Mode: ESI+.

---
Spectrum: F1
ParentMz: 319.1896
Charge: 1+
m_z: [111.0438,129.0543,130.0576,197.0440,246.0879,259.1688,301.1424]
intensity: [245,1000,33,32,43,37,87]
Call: Composition C19H27O4+; not identified further. Elutes at 5.0 min.
Peak assignments: 111.0438: C6H7O2+; 129.0543: C6H9O3+

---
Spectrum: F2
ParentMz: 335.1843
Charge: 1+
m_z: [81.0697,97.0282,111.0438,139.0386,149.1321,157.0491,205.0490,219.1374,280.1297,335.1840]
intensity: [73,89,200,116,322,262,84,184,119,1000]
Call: Ion formula probably C19H27O5+. Elutes at 5.1 min.
Peak assignments: 81.0697: C6H9+; 97.0282: C5H5O2+; 111.0438: C6H7O2+; 139.0386: C7H7O3+; 149.1321: C11H17+; 157.0491: C7H9O4+; 205.0490: C11H9O4+; 219.1374: C14H19O2+; 280.1297: C15H20O5+•; 335.1840: C19H27O5+ (precursor)

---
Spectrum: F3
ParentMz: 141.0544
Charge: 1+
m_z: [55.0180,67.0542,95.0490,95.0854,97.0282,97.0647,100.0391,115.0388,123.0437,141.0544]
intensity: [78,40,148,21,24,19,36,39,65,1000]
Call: Composition C7H9O3+; not identified further. Elutes at 4.9 min.
Peak assignments: 55.0180: C3H3O+ (C4H6O2 lost); 67.0542: C5H7+ (C2H2O3 lost); 95.0490: C6H7O+ (CH2O2 lost); 97.0282: C5H5O2+ (C2H4O lost); 97.0647: C6H9O+ (CO2 lost); 115.0388: C5H7O3+ (C2H2 lost); 123.0437: C7H7O2+ (H2O lost); 141.0544: C7H9O3+ (precursor)

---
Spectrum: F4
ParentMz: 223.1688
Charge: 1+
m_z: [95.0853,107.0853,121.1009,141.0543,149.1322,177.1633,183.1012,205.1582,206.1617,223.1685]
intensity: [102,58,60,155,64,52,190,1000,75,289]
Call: Composition C14H23O2+; not identified further. Elutes at 4.9 min.
Peak assignments: 95.0853: C7H11+; 107.0853: C8H11+; 149.1322: C11H17+ (C3H6O2 lost); 177.1633: C13H21+ (CH2O2 lost); 205.1582: C14H21O+ (H2O lost); 223.1685: C14H23O2+ (precursor)

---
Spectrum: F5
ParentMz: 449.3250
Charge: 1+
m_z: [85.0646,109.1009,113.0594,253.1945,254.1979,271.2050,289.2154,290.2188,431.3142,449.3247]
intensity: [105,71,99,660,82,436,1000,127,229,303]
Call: Composition C27H45O5+; not identified further. Likely class: Steroids and steroid derivatives. Elutes at 4.9 min.
Peak assignments: 85.0646: C5H9O+; 109.1009: C8H13+; 113.0594: C6H9O2+; 271.2050: C19H27O+; 289.2154: C19H29O2+; 431.3142: C27H43O4+ (H2O lost); 449.3247: C27H45O5+ (precursor)

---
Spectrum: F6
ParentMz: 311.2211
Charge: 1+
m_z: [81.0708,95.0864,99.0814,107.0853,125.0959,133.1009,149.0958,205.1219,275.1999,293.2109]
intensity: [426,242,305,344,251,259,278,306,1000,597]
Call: Composition C18H31O4+; not identified further. Likely class: Fatty Acyls. Elutes at 5.1 min.
Peak assignments: 107.0853: C8H11+; 125.0959: C8H13O+; 149.0958: C10H13O+; 275.1999: C18H27O2+ (2 H2O lost); 293.2109: C18H29O3+ (H2O lost)

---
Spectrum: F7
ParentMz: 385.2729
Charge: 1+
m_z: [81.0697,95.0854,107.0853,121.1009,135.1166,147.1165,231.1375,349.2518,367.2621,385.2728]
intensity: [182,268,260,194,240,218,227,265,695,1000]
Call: Composition C25H37O3+; not identified further. Elutes at 4.9 min.
Peak assignments: 81.0697: C6H9+; 95.0854: C7H11+; 107.0853: C8H11+; 135.1166: C10H15+; 231.1375: C15H19O2+; 349.2518: C25H33O+ (2 H2O lost); 367.2621: C25H35O2+ (H2O lost); 385.2728: C25H37O3+ (precursor)

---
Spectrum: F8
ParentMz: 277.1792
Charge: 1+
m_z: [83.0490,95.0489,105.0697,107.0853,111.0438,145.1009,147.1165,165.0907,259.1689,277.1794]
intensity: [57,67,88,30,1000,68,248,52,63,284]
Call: Composition C17H25O3+; not identified further. Elutes at 4.8 min.
Peak assignments: 83.0490: C5H7O+; 95.0489: C6H7O+; 105.0697: C8H9+; 111.0438: C6H7O2+; 145.1009: C11H13+; 165.0907: C10H13O2+; 259.1689: C17H23O2+ (H2O lost); 277.1794: C17H25O3+ (precursor)

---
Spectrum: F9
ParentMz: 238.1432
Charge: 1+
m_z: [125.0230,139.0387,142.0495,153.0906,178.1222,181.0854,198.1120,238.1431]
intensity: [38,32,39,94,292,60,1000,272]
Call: Composition C13H20NO3+; not identified further. Elutes at 4.9 min.
Peak assignments: 153.0906: C9H13O2+ (C4H7NO lost); 178.1222: C11H16NO+ (C2H4O2 lost); 181.0854: C10H13O3+ (C3H7N lost); 198.1120: C10H16NO3+ (C3H4 lost); 238.1431: C13H20NO3+ (precursor)

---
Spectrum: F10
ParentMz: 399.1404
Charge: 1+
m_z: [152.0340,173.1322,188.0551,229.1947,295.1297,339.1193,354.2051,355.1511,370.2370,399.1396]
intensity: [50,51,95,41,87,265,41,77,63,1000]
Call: Likely formula C20H24O7 ([M+Na]+, ion C20H24NaO7+). Elutes at 5.1 min.
Peak assignments: 173.1322: C13H17+; 295.1297: C17H20NaO3+; 339.1193: C18H20NaO5+ (C2H4O2 lost); 355.1511: C19H24NaO5+ (CO2 lost); 399.1396: C20H24NaO7+ (precursor)

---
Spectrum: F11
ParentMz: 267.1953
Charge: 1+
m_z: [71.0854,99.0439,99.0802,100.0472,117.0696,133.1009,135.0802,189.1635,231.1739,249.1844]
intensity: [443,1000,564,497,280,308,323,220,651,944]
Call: Likely formula C16H26O3 ([M+H]+, ion C16H27O3+). Elutes at 5.0 min.
Peak assignments: 71.0854: C5H11+; 99.0439: C5H7O2+; 99.0802: C6H11O+; 117.0696: C9H9+; 135.0802: C9H11O+; 189.1635: C14H21+ (C2H6O3 lost); 231.1739: C16H23O+ (2 H2O lost); 249.1844: C16H25O2+ (H2O lost)

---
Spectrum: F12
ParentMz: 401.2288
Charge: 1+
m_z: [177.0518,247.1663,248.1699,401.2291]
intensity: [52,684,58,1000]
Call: Likely formula C22H34O5 ([M+Na]+, ion C22H34NaO5+). Likely class: Prenol lipids. Elutes at 4.8 min.
Structure candidates for C22H34O5 [M+Na]+, most likely first: Tricycloalternarene 7b, COC1CCC2=C(CC3C(C(C)CCC(O)C(C)(C)O)=CCC3(C)O2)C1=O (0.09); Tricycloalternarene 7a, COC1CCC(=O)C2=C1OC1(C)CC=C(C(C)CCC(O)C(C)(C)O)C1C2 (0.07); other (0.84)
Peak assignments: 177.0518: C8H10NaO3+; 247.1663: C14H24NaO2+; 401.2291: C22H34NaO5+ (precursor)

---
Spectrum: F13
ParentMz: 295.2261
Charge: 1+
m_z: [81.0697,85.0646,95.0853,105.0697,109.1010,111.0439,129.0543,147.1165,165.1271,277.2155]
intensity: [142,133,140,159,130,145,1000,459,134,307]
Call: Likely formula C18H30O3 ([M+H]+, ion C18H31O3+). Elutes at 4.8 min.
Peak assignments: 81.0697: C6H9+; 85.0646: C5H9O+; 95.0853: C7H11+; 105.0697: C8H9+; 109.1010: C8H13+; 111.0439: C6H7O2+; 129.0543: C6H9O3+; 165.1271: C11H17O+; 277.2155: C18H29O2+ (H2O lost)

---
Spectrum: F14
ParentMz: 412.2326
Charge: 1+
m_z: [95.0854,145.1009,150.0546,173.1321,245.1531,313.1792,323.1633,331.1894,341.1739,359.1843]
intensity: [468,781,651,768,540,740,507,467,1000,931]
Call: Composition C21H34NO7+; not identified further. Elutes at 4.8 min.
Peak assignments: 95.0854: C7H11+; 145.1009: C11H13+; 150.0546: C8H8NO2+; 173.1321: C13H17+; 245.1531: C16H21O2+; 313.1792: C20H25O3+ (CH9NO4 lost); 323.1633: C21H23O3+ (H11NO4 lost); 331.1894: C20H27O4+ (CH7NO3 lost); 341.1739: C21H25O4+ (H9NO3 lost); 359.1843: C21H27O5+ (2 H2O + NH3 lost)

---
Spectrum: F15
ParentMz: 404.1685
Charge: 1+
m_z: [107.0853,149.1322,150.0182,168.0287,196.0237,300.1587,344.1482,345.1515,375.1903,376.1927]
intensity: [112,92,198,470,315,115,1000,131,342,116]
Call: Likely formula C21H25NO7 ([M+H]+, ion C21H26NO7+). Elutes at 5.0 min.
Peak assignments: 107.0853: C8H11+; 149.1322: C11H17+; 150.0182: C7H4NO3+; 168.0287: C7H6NO4+; 196.0237: C8H6NO5+; 300.1587: C18H22NO3+; 344.1482: C19H22NO5+ (C2H4O2 lost)

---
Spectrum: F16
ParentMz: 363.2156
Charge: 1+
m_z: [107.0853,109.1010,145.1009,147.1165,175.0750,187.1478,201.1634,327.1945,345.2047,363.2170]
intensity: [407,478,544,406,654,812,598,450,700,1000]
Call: Likely formula C21H30O5 ([M+H]+, ion C21H31O5+). Elutes at 4.9 min.
Peak assignments: 107.0853: C8H11+; 109.1010: C8H13+; 145.1009: C11H13+; 175.0750: C11H11O2+; 187.1478: C14H19+; 201.1634: C15H21+; 327.1945: C21H27O3+ (2 H2O lost); 345.2047: C21H29O4+ (H2O lost); 363.2170: C21H31O5+ (precursor)

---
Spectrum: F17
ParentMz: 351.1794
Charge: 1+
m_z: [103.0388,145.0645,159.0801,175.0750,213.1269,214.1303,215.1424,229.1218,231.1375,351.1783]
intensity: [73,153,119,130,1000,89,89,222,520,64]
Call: Likely formula C19H26O6 ([M+H]+, ion C19H27O6+). Elutes at 5.0 min.
Peak assignments: 103.0388: C4H7O3+; 145.0645: C10H9O+; 159.0801: C11H11O+; 175.0750: C11H11O2+; 213.1269: C15H17O+; 215.1424: C15H19O+; 229.1218: C15H17O2+; 231.1375: C15H19O2+; 351.1783: C19H27O6+ (precursor)

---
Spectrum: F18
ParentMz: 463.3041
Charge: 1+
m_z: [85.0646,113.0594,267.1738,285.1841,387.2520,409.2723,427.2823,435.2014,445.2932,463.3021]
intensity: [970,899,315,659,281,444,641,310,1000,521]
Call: Composition C27H43O6+; not identified further. Likely class: Steroids and steroid derivatives. Elutes at 4.8 min.
Peak assignments: 85.0646: C5H9O+; 113.0594: C6H9O2+; 285.1841: C19H25O2+; 387.2520: C24H35O4+ (C3H8O2 lost); 409.2723: C27H37O3+ (3 H2O lost); 427.2823: C27H39O4+ (2 H2O lost); 445.2932: C27H41O5+ (H2O lost); 463.3021: C27H43O6+ (precursor)

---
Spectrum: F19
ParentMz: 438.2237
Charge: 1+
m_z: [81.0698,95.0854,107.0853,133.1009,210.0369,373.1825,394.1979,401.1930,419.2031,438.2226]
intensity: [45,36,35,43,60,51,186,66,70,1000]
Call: Likely formula C24H33NO5 ([M+Na]+, ion C24H33NNaO5+). Elutes at 4.9 min.
Peak assignments: 81.0698: C6H9+; 95.0854: C7H11+; 107.0853: C8H11+; 210.0369: C7H9NNaO5+; 394.1979: C22H29NNaO4+ (C2H4O lost); 438.2226: C24H33NNaO5+ (precursor)

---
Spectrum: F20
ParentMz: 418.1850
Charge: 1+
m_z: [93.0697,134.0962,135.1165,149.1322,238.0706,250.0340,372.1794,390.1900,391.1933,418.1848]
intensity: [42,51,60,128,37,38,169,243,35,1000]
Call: Composition C22H28NO7+; not identified further. Elutes at 5.1 min.
Peak assignments: 93.0697: C7H9+; 134.0962: C9H12N+; 135.1165: C10H15+; 149.1322: C11H17+; 238.0706: C11H12NO5+; 250.0340: C11H8NO6+; 372.1794: C21H26NO5+ (CH2O2 lost); 390.1900: C21H28NO6+ (CO lost); 418.1848: C22H28NO7+ (precursor)

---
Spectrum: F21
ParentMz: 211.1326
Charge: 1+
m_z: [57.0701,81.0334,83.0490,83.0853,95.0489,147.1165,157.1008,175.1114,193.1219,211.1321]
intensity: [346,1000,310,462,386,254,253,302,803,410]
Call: Composition C12H19O3+; not identified further. Elutes at 4.9 min.
Peak assignments: 57.0701: C4H9+; 81.0334: C5H5O+; 83.0490: C5H7O+; 83.0853: C6H11+; 95.0489: C6H7O+; 157.1008: C12H13+ (3 H2O lost); 175.1114: C12H15O+ (2 H2O lost); 193.1219: C12H17O2+ (H2O lost); 211.1321: C12H19O3+ (precursor)

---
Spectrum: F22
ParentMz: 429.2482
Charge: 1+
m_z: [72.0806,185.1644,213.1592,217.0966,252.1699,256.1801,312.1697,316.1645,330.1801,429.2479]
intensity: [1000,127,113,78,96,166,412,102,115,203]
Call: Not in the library, but it fragments like Tentoxin (CC(C)CC1NC(=O)C(C)N(C)C(=O)CNC(=O)C(=Cc2ccccc2)N(C)C1=O) offset by +14.0157 = +CH2. Ion C23H33N4O4+, neutral C23H32N4O4. The formula is firmer than the structure. Elutes at 4.8 min.
Peak assignments: 72.0806: C4H10N+; 185.1644: C10H21N2O+; 213.1592: C11H21N2O2+; 217.0966: C12H13N2O2+; 252.1699: C13H22N3O2+; 256.1801: C16H22N3+; 312.1697: C18H22N3O2+; 316.1645: C17H22N3O3+; 330.1801: C18H24N3O3+ (C5H9NO lost); 429.2479: C23H33N4O4+ (precursor)

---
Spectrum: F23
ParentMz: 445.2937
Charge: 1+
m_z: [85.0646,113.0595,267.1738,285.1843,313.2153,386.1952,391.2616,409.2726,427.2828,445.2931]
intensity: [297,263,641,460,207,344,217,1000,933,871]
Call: Composition C27H41O5+; not identified further. Elutes at 5.1 min.
Peak assignments: 85.0646: C5H9O+; 113.0595: C6H9O2+; 267.1738: C19H23O+; 285.1843: C19H25O2+; 313.2153: C21H29O2+; 391.2616: C27H35O2+ (3 H2O lost); 409.2726: C27H37O3+ (2 H2O lost); 427.2828: C27H39O4+ (H2O lost); 445.2931: C27H41O5+ (precursor)

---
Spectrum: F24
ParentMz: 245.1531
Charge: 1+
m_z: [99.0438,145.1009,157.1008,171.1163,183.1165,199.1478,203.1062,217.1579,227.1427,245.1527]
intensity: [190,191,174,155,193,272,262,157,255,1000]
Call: Composition C16H21O2+; not identified further. Elutes at 4.9 min.
Peak assignments: 99.0438: C5H7O2+; 145.1009: C11H13+; 157.1008: C12H13+ (C4H8O2 lost); 171.1163: C13H15+ (C3H6O2 lost); 183.1165: C14H15+ (C2H6O2 lost); 199.1478: C15H19+ (CH2O2 lost); 203.1062: C13H15O2+ (C3H6 lost); 217.1579: C15H21O+ (CO lost); 227.1427: C16H19O+ (H2O lost); 245.1527: C16H21O2+ (precursor)

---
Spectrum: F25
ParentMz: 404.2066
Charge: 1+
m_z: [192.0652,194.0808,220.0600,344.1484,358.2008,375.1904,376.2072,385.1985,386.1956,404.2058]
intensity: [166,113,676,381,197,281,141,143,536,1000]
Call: Likely formula C22H29NO6 ([M+H]+, ion C22H30NO6+). Elutes at 4.9 min.
Peak assignments: 192.0652: C10H10NO3+; 194.0808: C10H12NO3+; 220.0600: C11H10NO4+; 344.1484: C19H22NO5+ (C3H8O lost); 358.2008: C21H28NO4+ (CH2O2 lost); 386.1956: C22H28NO5+ (H2O lost); 404.2058: C22H30NO6+ (precursor)

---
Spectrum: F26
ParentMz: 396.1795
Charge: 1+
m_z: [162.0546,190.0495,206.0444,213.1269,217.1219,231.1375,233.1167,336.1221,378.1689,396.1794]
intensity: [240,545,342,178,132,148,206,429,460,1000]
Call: Likely formula C23H25NO5 ([M+H]+, ion C23H26NO5+). Elutes at 4.8 min.
Peak assignments: 162.0546: C9H8NO2+; 190.0495: C10H8NO3+; 206.0444: C10H8NO4+; 213.1269: C15H17O+; 217.1219: C14H17O2+; 231.1375: C15H19O2+; 233.1167: C14H17O3+; 336.1221: C20H18NO4+ (C3H8O lost); 378.1689: C23H24NO4+ (H2O lost); 396.1794: C23H26NO5+ (precursor)

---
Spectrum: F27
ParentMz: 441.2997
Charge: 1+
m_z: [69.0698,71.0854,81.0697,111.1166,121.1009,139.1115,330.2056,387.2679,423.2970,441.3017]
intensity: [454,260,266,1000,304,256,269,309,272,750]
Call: Composition C28H41O4+; not identified further. Elutes at 5.1 min.
Peak assignments: 69.0698: C5H9+; 71.0854: C5H11+; 81.0697: C6H9+; 111.1166: C8H15+; 139.1115: C9H15O+; 387.2679: C28H35O+ (3 H2O lost); 441.3017: C28H41O4+ (precursor)

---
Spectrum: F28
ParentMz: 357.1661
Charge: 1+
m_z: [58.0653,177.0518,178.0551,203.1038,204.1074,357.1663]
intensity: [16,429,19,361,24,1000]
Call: Likely formula C19H26O5 ([M+Na]+, ion C19H26NaO5+). Elutes at 4.8 min.
Peak assignments: 177.0518: C8H10NaO3+; 203.1038: C11H16NaO2+; 357.1663: C19H26NaO5+ (precursor)

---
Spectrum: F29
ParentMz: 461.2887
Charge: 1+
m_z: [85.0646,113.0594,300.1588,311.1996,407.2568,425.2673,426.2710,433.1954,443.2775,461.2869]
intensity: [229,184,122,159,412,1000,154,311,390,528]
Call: Composition C27H41O6+; not identified further. Elutes at 4.9 min.
Peak assignments: 85.0646: C5H9O+; 113.0594: C6H9O2+; 311.1996: C21H27O2+; 407.2568: C27H35O3+ (3 H2O lost); 425.2673: C27H37O4+ (2 H2O lost); 443.2775: C27H39O5+ (H2O lost); 461.2869: C27H41O6+ (precursor)

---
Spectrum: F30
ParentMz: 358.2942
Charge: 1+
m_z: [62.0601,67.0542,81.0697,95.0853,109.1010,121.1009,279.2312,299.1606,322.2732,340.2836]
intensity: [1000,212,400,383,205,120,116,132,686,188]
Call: Composition C20H40NO4+; not identified further. Elutes at 5.1 min.
Peak assignments: 62.0601: C2H8NO+; 67.0542: C5H7+; 81.0697: C6H9+; 95.0853: C7H11+; 109.1010: C8H13+; 279.2312: C18H31O2+ (C2H9NO2 lost); 322.2732: C20H36NO2+ (2 H2O lost); 340.2836: C20H38NO3+ (H2O lost)

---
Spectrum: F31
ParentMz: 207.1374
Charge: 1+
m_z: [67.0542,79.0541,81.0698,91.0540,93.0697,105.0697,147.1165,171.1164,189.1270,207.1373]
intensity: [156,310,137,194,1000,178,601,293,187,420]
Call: Composition C13H19O2+; not identified further. Elutes at 5.1 min.
Peak assignments: 67.0542: C5H7+; 79.0541: C6H7+; 81.0698: C6H9+; 91.0540: C7H7+; 93.0697: C7H9+; 105.0697: C8H9+; 171.1164: C13H15+ (2 H2O lost); 189.1270: C13H17O+ (H2O lost); 207.1373: C13H19O2+ (precursor)

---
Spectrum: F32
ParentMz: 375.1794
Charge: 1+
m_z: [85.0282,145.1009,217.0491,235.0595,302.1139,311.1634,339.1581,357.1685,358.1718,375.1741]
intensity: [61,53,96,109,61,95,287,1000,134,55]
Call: Composition C21H27O6+; not identified further. Elutes at 4.9 min.
Peak assignments: 85.0282: C4H5O2+; 145.1009: C11H13+; 217.0491: C12H9O4+; 235.0595: C12H11O5+; 311.1634: C20H23O3+ (CH2O2 + H2O lost); 339.1581: C21H23O4+ (2 H2O lost); 357.1685: C21H25O5+ (H2O lost)

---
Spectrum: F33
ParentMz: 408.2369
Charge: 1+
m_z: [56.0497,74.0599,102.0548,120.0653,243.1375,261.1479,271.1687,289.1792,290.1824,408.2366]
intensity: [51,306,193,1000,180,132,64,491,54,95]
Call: Likely formula C22H33NO6 ([M+H]+, ion C22H34NO6+). Elutes at 5.1 min.
Peak assignments: 56.0497: C3H6N+; 74.0599: C3H8NO+; 102.0548: C4H8NO2+; 120.0653: C4H10NO3+; 243.1375: C16H19O2+; 261.1479: C16H21O3+; 271.1687: C18H23O2+; 289.1792: C18H25O3+; 408.2366: C22H34NO6+ (precursor)

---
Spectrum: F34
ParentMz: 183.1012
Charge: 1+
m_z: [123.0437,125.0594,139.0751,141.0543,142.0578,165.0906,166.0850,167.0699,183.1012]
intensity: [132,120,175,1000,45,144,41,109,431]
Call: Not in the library, but it fragments like 2-Methyl-5-(prop-1-en-2-yl)cyclohex-3-enone (C=C(C)C1C=CC(C)C(=O)C1) offset by +31.9898 = +O2. Formula C10H14O3, [M+H]+. The link is tentative. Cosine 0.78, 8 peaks. Elutes at 5.0 min.
Peak assignments: 123.0437: C7H7O2+ (C3H8O lost); 125.0594: C7H9O2+ (C3H6O lost); 139.0751: C8H11O2+ (C2H4O lost); 141.0543: C7H9O3+ (C3H6 lost); 165.0906: C10H13O2+ (H2O lost); 183.1012: C10H15O3+ (precursor)

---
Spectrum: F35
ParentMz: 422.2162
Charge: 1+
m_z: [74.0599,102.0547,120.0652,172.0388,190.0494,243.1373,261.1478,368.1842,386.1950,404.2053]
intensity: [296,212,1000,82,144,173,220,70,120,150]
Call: Likely formula C22H31NO7 ([M+H]+, ion C22H32NO7+). Likely class: Carboxylic acids and derivatives. Elutes at 5.0 min.
Peak assignments: 74.0599: C3H8NO+; 102.0547: C4H8NO2+; 120.0652: C4H10NO3+; 172.0388: C10H6NO2+; 190.0494: C10H8NO3+; 243.1373: C16H19O2+; 261.1478: C16H21O3+; 368.1842: C22H26NO4+ (3 H2O lost); 386.1950: C22H28NO5+ (2 H2O lost); 404.2053: C22H30NO6+ (H2O lost)

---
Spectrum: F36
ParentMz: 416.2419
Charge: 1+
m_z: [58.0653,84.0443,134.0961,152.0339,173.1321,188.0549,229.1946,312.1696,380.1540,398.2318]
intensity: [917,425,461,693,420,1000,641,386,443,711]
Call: Likely formula C24H33NO5 ([M+H]+, ion C24H34NO5+). Elutes at 5.0 min.
Peak assignments: 58.0653: C3H8N+; 84.0443: C4H6NO+; 134.0961: C9H12N+; 152.0339: C7H6NO3+; 173.1321: C13H17+; 188.0549: C7H10NO5+; 229.1946: C17H25+; 398.2318: C24H32NO4+ (H2O lost)

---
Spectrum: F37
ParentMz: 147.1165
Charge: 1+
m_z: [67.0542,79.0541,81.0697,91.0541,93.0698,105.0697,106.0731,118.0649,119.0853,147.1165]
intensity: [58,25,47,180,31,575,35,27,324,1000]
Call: Composition C11H15+; not identified further. Elutes at 4.8 min.
Peak assignments: 67.0542: C5H7+ (C6H8 lost); 79.0541: C6H7+ (C5H8 lost); 81.0697: C6H9+ (C5H6 lost); 91.0541: C7H7+ (C4H8 lost); 93.0698: C7H9+ (C4H6 lost); 105.0697: C8H9+ (C3H6 lost); 119.0853: C9H11+ (C2H4 lost)

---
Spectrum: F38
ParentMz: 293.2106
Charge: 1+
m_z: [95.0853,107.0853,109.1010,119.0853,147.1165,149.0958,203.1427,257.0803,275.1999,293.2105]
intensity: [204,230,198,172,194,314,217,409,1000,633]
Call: Composition C18H29O3+; not identified further. Elutes at 5.2 min.
Peak assignments: 95.0853: C7H11+; 107.0853: C8H11+; 109.1010: C8H13+; 119.0853: C9H11+; 149.0958: C10H13O+; 203.1427: C14H19O+ (C4H10O2 lost); 275.1999: C18H27O2+ (H2O lost); 293.2105: C18H29O3+ (precursor)

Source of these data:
Organism or sample type: Alternaria
Instrument: Q Exactive
This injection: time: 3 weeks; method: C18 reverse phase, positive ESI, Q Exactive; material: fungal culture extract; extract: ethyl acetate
Dataset: Chemical and Genetic Fungal Diversity
Tags: LCMS, ALTERNARIA
